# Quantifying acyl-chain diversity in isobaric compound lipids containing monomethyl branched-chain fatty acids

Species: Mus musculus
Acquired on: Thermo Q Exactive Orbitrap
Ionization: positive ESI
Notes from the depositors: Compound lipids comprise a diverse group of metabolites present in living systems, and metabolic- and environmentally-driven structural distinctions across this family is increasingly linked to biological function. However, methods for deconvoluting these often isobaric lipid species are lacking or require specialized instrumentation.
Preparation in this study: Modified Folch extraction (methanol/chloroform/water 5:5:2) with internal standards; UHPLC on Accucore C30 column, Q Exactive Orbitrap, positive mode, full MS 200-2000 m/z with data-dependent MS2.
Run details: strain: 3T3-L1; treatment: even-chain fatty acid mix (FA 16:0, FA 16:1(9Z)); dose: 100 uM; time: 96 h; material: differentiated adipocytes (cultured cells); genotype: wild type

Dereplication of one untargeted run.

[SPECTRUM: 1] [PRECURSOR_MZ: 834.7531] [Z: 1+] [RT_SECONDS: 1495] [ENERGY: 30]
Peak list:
563.5008 100% <C36H67O4+>
547.4720 50% <C35H63O4+>
95.0853 48% <C7H11+>
81.0697 44% <C6H9+>
83.0853 32% <C6H11+>
109.1011 29% <C8H13+>
69.0697 24% <C5H9+>
97.1011 23% <C7H13+>
121.1010 21% <C9H13+>
67.0541 19% <C5H7+>
135.1167 19% <C10H15+>
123.1165 18% <C9H15+>
237.2198 17% <C16H29O+>
111.1165 11% <C8H15+>
561.4881 11% <C36H65O4+>
549.4863 11% <C35H65O4+>
535.4713 11% <C34H63O4+>
71.0854 11% <C5H11+>
137.1321 10% <C10H17+>
149.1322 8% <C11H17+>
93.0695 8% <C7H9+>
107.0854 8% <C8H11+>
85.1012 7% <C6H13+>
575.5005 7% <C37H67O4+>
219.2107 7% <C16H27+>
[M+NH4]+ of TG 49:2, C52H96O6 (rule-based lipid annotation).

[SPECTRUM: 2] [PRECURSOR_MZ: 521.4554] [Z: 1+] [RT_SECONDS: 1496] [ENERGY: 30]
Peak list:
95.0852 100% <C7H11+>
57.0700 92% <C4H9+>
521.4538 84% <C33H61O4+ precursor>
71.0854 83% <C5H11+>
81.0696 73% <C6H9+>
109.1012 70% <C8H13+>
69.0699 65% <C5H9+>
83.0851 58% <C6H11+>
67.0540 43% <C5H7+>
85.1010 43% <C6H13+>
121.1012 38% <C9H13+>
135.1168 33% <C10H15+>
55.0542 31% <C4H7+>
97.1011 28% <C7H13+>
93.0700 23% <C7H9+>
123.1167 23% <C9H15+>
92.0130 18%
111.1172 14% <C8H15+>
92.0070 13%
107.0856 13% <C8H11+>
137.1329 11% <C10H17+>
211.2068 10%
209.1883 10%
383.1320 10%
74.0960 9%
448.9933 9%
431.3423 9%
332.9811 9%
Composition C33H61O4+; not identified further.

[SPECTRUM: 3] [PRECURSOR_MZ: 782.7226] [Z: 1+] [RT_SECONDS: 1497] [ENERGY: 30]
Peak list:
509.4552 100% <C32H61O4+>
95.0854 95% <C7H11+>
537.4857 88% <C34H65O4+>
523.4710 87% <C33H63O4+>
71.0854 66% <C5H11+>
57.0699 64% <C4H9+>
109.1009 60% <C8H13+>
81.0696 47% <C6H9+>
85.1011 37% <C6H13+>
97.1010 34% <C7H13+>
69.0695 31% <C5H9+>
83.0851 31% <C6H11+>
123.1166 30% <C9H15+>
92.0097 29%
495.4371 28%
211.2063 20%
67.0540 18% <C5H7+>
137.1329 17% <C10H17+>
111.1172 15% <C8H15+>
565.5109 9%
55.0542 9% <C4H7+>
588.0945 8%
285.1826 8%
290.1799 7%
484.9946 7%
451.2316 7%
120.9858 7%
79.0541 7% <C6H7+>
Level 3: TG 45:0 | C48H92O6 | [M+NH4]+.

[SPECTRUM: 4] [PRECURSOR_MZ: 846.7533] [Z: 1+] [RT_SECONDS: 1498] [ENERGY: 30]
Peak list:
549.4852 100% <C35H65O4+>
95.0853 100% <C7H11+>
575.5003 82% <C37H67O4+>
81.0697 72% <C6H9+>
573.4879 70% <C37H65O4+>
83.0852 49% <C6H11+>
109.1010 46% <C8H13+>
67.0541 46% <C5H7+>
121.1011 44% <C9H13+>
69.0698 38% <C5H9+>
547.4713 38% <C35H63O4+>
135.1169 37% <C10H15+>
97.1010 35% <C7H13+>
71.0854 32% <C5H11+>
123.1165 30% <C9H15+>
311.2570 26% <C19H35O3+>
577.5203 23%
85.1010 21% <C6H13+>
313.2723 21% <C19H37O3+>
237.2201 19% <C16H29O+>
93.0697 17% <C7H9+>
107.0851 17% <C8H11+>
137.1320 15% <C10H17+>
111.1166 13% <C8H15+>
149.1315 13% <C11H17+>
245.2257 13% <C18H29+>
263.2373 10%
133.1008 10% <C10H13+>
Level 3: TG 50:3 | C53H96O6 | [M+NH4]+.

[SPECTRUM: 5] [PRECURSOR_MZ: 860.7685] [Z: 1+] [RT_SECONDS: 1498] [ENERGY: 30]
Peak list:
561.4881 100% <C36H65O4+>
589.5179 92% <C38H69O4+>
575.5000 83% <C37H67O4+>
95.0853 65% <C7H11+>
81.0697 59% <C6H9+>
83.0853 49% <C6H11+>
69.0697 47% <C5H9+>
121.1010 40% <C9H13+>
135.1167 39% <C10H15+>
97.1010 36% <C7H13+>
67.0541 34% <C5H7+>
109.1011 34% <C8H13+>
111.1165 18% <C8H15+>
93.0696 17% <C7H9+>
149.1319 17% <C11H17+>
107.0852 16% <C8H11+>
123.1165 16% <C9H15+>
237.2197 16% <C16H29O+>
251.2352 14%
265.2514 14% <C18H33O+>
137.1319 11% <C10H17+>
79.0541 9% <C6H7+>
71.0853 8% <C5H11+>
111.0804 6% <C7H11O+>
163.1476 6% <C12H19+>
92.0113 6%
547.4708 6% <C35H63O4+>
151.1480 5% <C11H19+>
Lipid: TG 51:3 (C54H98O6, [M+NH4]+).

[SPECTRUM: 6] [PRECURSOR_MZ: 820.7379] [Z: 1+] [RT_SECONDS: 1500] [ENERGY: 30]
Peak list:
549.4865 100% <C35H65O4+>
95.0855 76% <C7H11+>
81.0697 74% <C6H9+>
547.4716 64% <C35H63O4+>
83.0854 48% <C6H11+>
109.1008 41% <C8H13+>
71.0854 41% <C5H11+>
67.0542 40% <C5H7+>
57.0699 37% <C4H9+>
69.0697 32% <C5H9+>
121.1009 31% <C9H13+>
97.1008 30% <C7H13+>
135.1162 28% <C10H15+>
85.1009 23% <C6H13+>
123.1158 21% <C9H15+>
237.2211 19% <C16H29O+>
313.2718 16%
551.5029 16% <C35H67O4+>
93.0700 15% <C7H9+>
137.1325 15% <C10H17+>
523.4714 12% <C33H63O4+>
111.1172 12% <C8H15+>
239.2384 12%
577.5182 12% <C37H69O4+>
521.4563 11% <C33H61O4+>
149.1323 10% <C11H17+>
311.2586 10%
219.2102 9% <C16H27+>
Lipid: TG 48:2 (C51H94O6, [M+NH4]+). Sum composition; the individual chains are not resolved.

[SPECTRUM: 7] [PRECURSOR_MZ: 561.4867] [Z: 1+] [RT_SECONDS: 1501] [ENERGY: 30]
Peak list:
81.0697 100% <C6H9+>
95.0853 98% <C7H11+>
561.4894 83% <C36H65O4+ precursor>
69.0699 81% <C5H9+>
83.0852 65% <C6H11+>
135.1166 63% <C10H15+>
67.0542 63% <C5H7+>
121.1009 55% <C9H13+>
97.1008 46% <C7H13+>
109.1008 43% <C8H13+>
55.0543 43% <C4H7+>
93.0697 37% <C7H9+>
57.0700 22% <C4H9+>
92.0118 21%
149.1329 19% <C11H17+>
111.1167 19% <C8H15+>
123.1166 17% <C9H15+>
237.2215 16% <C16H29O+>
79.0541 16% <C6H7+>
107.0853 15% <C8H11+>
132.1727 12%
163.1485 12% <C12H19+>
434.1972 12%
237.0227 11%
71.0854 11% <C5H11+>
181.1550 9%
137.1314 9% <C10H17+>
172.7893 9%
Composition C36H65O4+; not identified further.

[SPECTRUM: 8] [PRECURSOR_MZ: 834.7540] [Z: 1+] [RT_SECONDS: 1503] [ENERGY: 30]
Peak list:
95.0853 100% <C7H11+>
565.5098 78%
81.0697 78% <C6H9+>
564.5038 72%
69.0697 68% <C5H9+>
83.0853 66% <C6H11+>
563.4938 62%
537.4788 56%
577.5087 55%
109.1010 54% <C8H13+>
536.4762 49%
97.1011 49% <C7H13+>
67.0541 46% <C5H7+>
551.4928 46%
135.1166 45% <C10H15+>
71.0854 44% <C5H11+>
576.5070 43%
121.1010 40% <C9H13+>
550.4879 37%
562.4880 33%
85.1010 30% <C6H13+>
96.0886 26%
123.1163 25% <C9H15+>
111.1164 22% <C8H15+>
122.1043 21%
93.0697 20% <C7H9+>
137.1318 19% <C10H17+>
107.0854 17% <C8H11+>
Tentative composition C52H100NO6+.

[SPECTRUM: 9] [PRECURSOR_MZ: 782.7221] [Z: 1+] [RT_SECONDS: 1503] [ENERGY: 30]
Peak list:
509.4561 100% <C32H61O4+>
95.0854 63% <C7H11+>
537.4858 62% <C34H65O4+>
523.4704 60% <C33H63O4+>
71.0853 50% <C5H11+>
57.0700 50% <C4H9+>
109.1006 43% <C8H13+>
92.0108 41%
81.0696 39% <C6H9+>
85.1009 36% <C6H13+>
83.0854 28% <C6H11+>
69.0699 22% <C5H9+>
97.1013 20% <C7H13+>
551.5031 19% <C35H67O4+>
495.4408 18% <C31H59O4+>
123.1167 15% <C9H15+>
67.0543 13% <C5H7+>
137.1330 12% <C10H17+>
565.5196 12%
111.1167 11% <C8H15+>
211.2051 8% <C14H27O+>
151.1488 7%
225.2208 7% <C15H29O+>
235.8941 5%
112.1301 4%
55.9332 4%
Level 3: TG 45:0 | C48H92O6 | [M+NH4]+.

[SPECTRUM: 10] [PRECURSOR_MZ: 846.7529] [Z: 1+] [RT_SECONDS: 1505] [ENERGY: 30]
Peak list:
549.4836 100%
95.0853 91% <C7H11+>
575.5004 86% <C37H67O4+>
81.0697 83% <C6H9+>
573.4883 55%
83.0853 51% <C6H11+>
109.1011 50% <C8H13+>
67.0541 45% <C5H7+>
121.1009 43% <C9H13+>
69.0697 37% <C5H9+>
547.4733 35%
135.1166 33% <C10H15+>
71.0854 32% <C5H11+>
97.1011 32% <C7H13+>
313.2731 31% <C19H37O3+>
123.1167 27% <C9H15+>
92.0110 26%
311.2571 25% <C19H35O3+>
577.5182 22% <C37H69O4+>
93.0697 22% <C7H9+>
85.1012 21% <C6H13+>
107.0854 20% <C8H11+>
245.2264 17% <C18H29+>
111.1163 16% <C8H15+>
149.1319 16% <C11H17+>
237.2195 16%
79.0541 15% <C6H7+>
551.5053 14%
triacylglycerol; TG 50:3; C53H96O6; [M+NH4]+. Sum composition; the individual chains are not resolved.

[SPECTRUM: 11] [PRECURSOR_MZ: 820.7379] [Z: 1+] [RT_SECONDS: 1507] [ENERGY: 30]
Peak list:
549.4840 100%
547.4723 72% <C35H63O4+>
95.0854 70% <C7H11+>
81.0697 58% <C6H9+>
83.0853 40% <C6H11+>
69.0697 35% <C5H9+>
57.0699 34% <C4H9+>
71.0854 33% <C5H11+>
109.1011 31% <C8H13+>
97.1011 30% <C7H13+>
135.1168 29% <C10H15+>
121.1011 29% <C9H13+>
67.0541 28% <C5H7+>
551.5037 25% <C35H67O4+>
85.1011 22% <C6H13+>
123.1166 20% <C9H15+>
237.2194 14%
313.2722 13% <C19H37O3+>
93.0696 12% <C7H9+>
111.1165 12% <C8H15+>
149.1321 11% <C11H17+>
239.2351 11%
137.1320 11% <C10H17+>
523.4733 10%
107.0851 10% <C8H11+>
219.2103 10% <C16H27+>
79.0541 8% <C6H7+>
575.4988 8%
[M+NH4]+ of TG 48:2, C51H94O6 (rule-based lipid annotation).

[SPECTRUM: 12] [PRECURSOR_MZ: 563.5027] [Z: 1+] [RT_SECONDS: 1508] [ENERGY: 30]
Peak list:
95.0855 100% <C7H11+>
563.5006 97% <C36H67O4+ precursor>
81.0698 71% <C6H9+>
57.0701 64% <C4H9+>
71.0854 57% <C5H11+>
83.0854 57% <C6H11+>
69.0698 51% <C5H9+>
67.0542 46% <C5H7+>
109.1008 43% <C8H13+>
85.1010 35% <C6H13+>
97.1010 30% <C7H13+>
121.1009 27% <C9H13+>
123.1164 26% <C9H15+>
135.1164 26% <C10H15+>
55.0544 23% <C4H7+>
93.0696 16% <C7H9+>
111.1169 15% <C8H15+>
137.1330 13% <C10H17+>
149.1322 12% <C11H17+>
107.0856 10% <C8H11+>
92.0123 9%
239.2368 7% <C16H31O+>
79.0543 7% <C6H7+>
92.0064 6%
225.2210 5% <C15H29O+>
151.1488 5%
237.2214 5% <C16H29O+>
513.0149 5%
Composition C36H67O4+; not identified further.

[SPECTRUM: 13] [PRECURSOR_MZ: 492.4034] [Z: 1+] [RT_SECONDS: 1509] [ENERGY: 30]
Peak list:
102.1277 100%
Tentative composition C30H54NO4+.

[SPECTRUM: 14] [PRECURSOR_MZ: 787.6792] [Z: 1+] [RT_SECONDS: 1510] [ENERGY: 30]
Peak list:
787.6797 100% <C48H92NaO6+ precursor>
92.0094 61%
523.4720 42% <C33H63O4+>
545.4449 33%
71.0855 33% <C5H11+>
95.0854 25% <C7H11+>
509.4520 25% <C30H62NaO4+>
531.4329 24%
57.0699 22% <C4H9+>
587.3915 20%
553.4555 19%
85.1008 18% <C6H13+>
109.1010 18% <C8H13+>
68.0291 16%
64.8906 14%
Tentative composition C48H92NaO6+.

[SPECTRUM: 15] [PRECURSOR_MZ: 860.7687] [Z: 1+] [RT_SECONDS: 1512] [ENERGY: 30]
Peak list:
95.0853 100% <C7H11+>
81.0697 78% <C6H9+>
561.4878 75% <C36H65O4+>
575.5002 68% <C37H67O4+>
589.5179 67% <C38H69O4+>
563.5004 67% <C36H67O4+>
83.0854 61% <C6H11+>
67.0541 54% <C5H7+>
121.1011 50% <C9H13+>
69.0697 49% <C5H9+>
97.1011 47% <C7H13+>
135.1167 47% <C10H15+>
109.1011 44% <C8H13+>
587.5024 30% <C38H67O4+>
71.0853 26% <C5H11+>
123.1164 26% <C9H15+>
107.0852 23% <C8H11+>
85.1010 23% <C6H13+>
93.0697 21% <C7H9+>
111.1166 20% <C8H15+>
149.1318 18% <C11H17+>
549.4810 16%
601.5141 15%
79.0541 15% <C6H7+>
237.2206 14% <C16H29O+>
137.1324 12% <C10H17+>
151.1480 12% <C11H19+>
92.0117 11%
triacylglycerol; TG 51:3; C54H98O6; [M+NH4]+. Sum composition; the individual chains are not resolved.

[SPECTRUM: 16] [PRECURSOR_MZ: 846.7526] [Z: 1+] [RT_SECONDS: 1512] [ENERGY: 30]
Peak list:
95.0853 100% <C7H11+>
81.0697 77% <C6H9+>
577.5189 68% <C37H69O4+>
573.4874 67% <C37H65O4+>
71.0854 58% <C5H11+>
121.1010 56% <C9H13+>
109.1010 55% <C8H13+>
575.4989 51%
83.0853 49% <C6H11+>
523.4721 48% <C33H63O4+>
313.2741 47%
551.5035 47% <C35H67O4+>
93.0695 46% <C7H9+>
67.0541 40% <C5H7+>
85.1011 40% <C6H13+>
69.0697 38% <C5H9+>
547.4723 37% <C35H63O4+>
97.1011 37% <C7H13+>
135.1166 34% <C10H15+>
123.1164 30% <C9H15+>
107.0851 26% <C8H11+>
79.0540 25% <C6H7+>
239.2358 22% <C16H31O+>
549.4861 21% <C35H65O4+>
243.2099 18% <C18H27+>
537.4885 14%
111.1167 13% <C8H15+>
92.0117 13%
[M+NH4]+ of TG 50:3, C53H96O6 (rule-based lipid annotation).

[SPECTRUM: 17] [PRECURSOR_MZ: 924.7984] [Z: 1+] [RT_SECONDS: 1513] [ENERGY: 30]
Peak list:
603.5367 100% <C42H69NO+•>
81.0697 92% <C6H9+>
95.0854 88% <C7H11+>
67.0541 76% <C5H7+>
69.0698 69% <C5H9+>
83.0856 56% <C6H11+>
339.2896 50% <C21H39O3+>
121.1013 48% <C9H13+>
203.1803 48%
97.1013 47% <C7H13+>
92.0122 46%
105.0704 43% <C8H9+>
135.1169 42% <C10H15+>
119.0857 42% <C9H11+>
625.5168 38% <C41H69O4+>
133.1009 38% <C10H13+>
91.0543 38% <C7H7+>
131.0853 36% <C10H11+>
265.2520 34% <C18H33O+>
93.0700 33% <C7H9+>
109.1012 33% <C8H13+>
79.0544 31% <C6H7+>
117.0701 28% <C9H9+>
145.1013 27% <C11H13+>
107.0853 25% <C8H11+>
85.1012 22% <C6H13+>
187.1485 20% <C14H19+>
81.0653 19%
Composition C59H106NO6+; not identified further.

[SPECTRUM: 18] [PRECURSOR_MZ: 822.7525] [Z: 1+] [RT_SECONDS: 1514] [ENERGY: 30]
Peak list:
549.4843 100%
95.0851 76% <C7H11+>
551.5028 74% <C35H67O4+>
81.0697 52% <C6H9+>
563.5013 50% <C36H67O4+>
83.0853 49% <C6H11+>
535.4711 47% <C34H63O4+>
109.1010 47% <C8H13+>
57.0700 44% <C4H9+>
69.0697 38% <C5H9+>
71.0854 38% <C5H11+>
97.1011 34% <C7H13+>
67.0541 25% <C5H7+>
123.1165 23% <C9H15+>
85.1010 23% <C6H13+>
121.1006 18% <C9H13+>
237.2206 17% <C16H29O+>
135.1167 16% <C10H15+>
111.1163 16% <C8H15+>
523.4656 11%
550.4855 11%
137.1321 10% <C10H17+>
577.5179 10% <C37H69O4+>
93.0696 9% <C7H9+>
537.4802 8%
149.1322 7% <C11H17+>
225.2207 7% <C15H29O+>
92.0113 6%
[M+NH4]+ of TG 48:1, C51H96O6 (rule-based lipid annotation). Sum composition; the individual chains are not resolved.

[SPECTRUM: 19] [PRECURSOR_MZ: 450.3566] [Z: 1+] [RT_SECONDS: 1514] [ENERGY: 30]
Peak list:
60.0809 100% <C3H10N+>
149.0234 9% <C8H5O3+>
92.0130 6%
92.0071 5%
The ion is best explained as C27H48NO4+.

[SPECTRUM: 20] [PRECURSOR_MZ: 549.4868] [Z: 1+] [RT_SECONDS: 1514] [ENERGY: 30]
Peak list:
95.0854 100% <C7H11+>
549.4831 96% <C35H65O4+ precursor>
57.0699 81% <C4H9+>
81.0697 78% <C6H9+>
69.0697 62% <C5H9+>
83.0853 60% <C6H11+>
71.0854 57% <C5H11+>
97.1011 46% <C7H13+>
109.1010 43% <C8H13+>
67.0541 42% <C5H7+>
85.1010 41% <C6H13+>
135.1165 36% <C10H15+>
121.1012 32% <C9H13+>
123.1166 30% <C9H15+>
55.0543 22% <C4H7+>
93.0697 18% <C7H9+>
239.2370 15% <C16H31O+>
107.0852 14% <C8H11+>
137.1323 14% <C10H17+>
237.2196 13%
111.1167 11% <C8H15+>
79.0541 11% <C6H7+>
92.0076 9%
111.0805 8% <C7H11O+>
102.1278 7%
85.0646 6% <C5H9O+>
219.2115 6%
92.0123 6%
Composition C35H65O4+; not identified further.

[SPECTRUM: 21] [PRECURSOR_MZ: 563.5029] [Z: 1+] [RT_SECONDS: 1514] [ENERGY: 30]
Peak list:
95.0852 100% <C7H11+>
563.5003 91% <C36H67O4+ precursor>
57.0700 85% <C4H9+>
81.0697 81% <C6H9+>
71.0853 67% <C5H11+>
83.0855 65% <C6H11+>
69.0697 60% <C5H9+>
97.1011 48% <C7H13+>
67.0540 46% <C5H7+>
92.0126 45%
109.1012 42% <C8H13+>
85.1008 37% <C6H13+>
121.1012 34% <C9H13+>
55.0544 22% <C4H7+>
92.0064 22%
123.1167 21% <C9H15+>
135.1163 19% <C10H15+>
107.0853 17% <C8H11+>
93.0697 14% <C7H9+>
412.1505 11%
420.4461 11%
111.1171 11% <C8H15+>
137.1324 10% <C10H17+>
171.1808 10%
279.0570 10%
255.2385 10%
94.8577 10%
243.2594 9%
Composition C36H67O4+; not identified further.

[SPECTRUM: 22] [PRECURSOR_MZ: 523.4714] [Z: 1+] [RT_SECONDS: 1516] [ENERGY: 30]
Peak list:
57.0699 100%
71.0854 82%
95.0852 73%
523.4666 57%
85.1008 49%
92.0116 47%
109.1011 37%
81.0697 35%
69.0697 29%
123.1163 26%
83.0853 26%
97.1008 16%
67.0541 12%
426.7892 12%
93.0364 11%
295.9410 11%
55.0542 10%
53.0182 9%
Not annotated.
